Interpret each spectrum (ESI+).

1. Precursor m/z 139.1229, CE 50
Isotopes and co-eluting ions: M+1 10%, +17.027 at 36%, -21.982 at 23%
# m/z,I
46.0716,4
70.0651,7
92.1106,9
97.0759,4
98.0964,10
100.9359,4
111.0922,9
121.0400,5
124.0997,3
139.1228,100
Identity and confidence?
The ion is C8H15N2+. Confidence 1.00. Elutes at 17.5 min.
Assigned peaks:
- 70.0651 = C4H8N+ (C4H7N lost)
- 97.0759 = C5H9N2+ (C3H6 lost)
- 98.0964 = C6H12N+ (C2H3N lost)
- 111.0922 = C6H11N2+ (C2H4 lost)
- 139.1228 = C8H15N2+ precursor

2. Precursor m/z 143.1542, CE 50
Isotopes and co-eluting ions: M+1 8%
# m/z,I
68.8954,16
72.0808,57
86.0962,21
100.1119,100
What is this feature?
The ion is C8H19N2+. Confidence 0.99. Elutes at 17.5 min.
Assigned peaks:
- 72.0808 = C4H10N+ (C4H9N lost)
- 86.0962 = C5H12N+ (C3H7N lost)
- 100.1119 = C6H14N+ (C2H5N lost)

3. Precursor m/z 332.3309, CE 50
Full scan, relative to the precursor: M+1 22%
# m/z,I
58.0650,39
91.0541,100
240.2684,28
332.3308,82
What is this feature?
[M]+ of C23H42N: Benzyl-dimethyl-tetradecylammonium, CCCCCCCCCCCCCC[N+](C)(C)Cc1ccccc1, or an isomer much like it. Confidence 0.97. Elutes at 17.5 min.
Assigned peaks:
- 58.0650 = C3H8N+
- 91.0541 = C7H7+
- 240.2684 = C16H34N+ (C7H8 lost)
- 332.3308 = C23H42N+ precursor
Possible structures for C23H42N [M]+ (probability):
- Benzyl-dimethyl-tetradecylammonium, CCCCCCCCCCCCCC[N+](C)(C)Cc1ccccc1: 97%
- not listed: 3%

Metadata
Source: Homo sapiens (uninfected)
Acquired on: Thermo Orbitrap Exploris 240
Material: red blood cells
Health: uninfected
Treatment: vehicle (DMSO)
Time: 8 h
Run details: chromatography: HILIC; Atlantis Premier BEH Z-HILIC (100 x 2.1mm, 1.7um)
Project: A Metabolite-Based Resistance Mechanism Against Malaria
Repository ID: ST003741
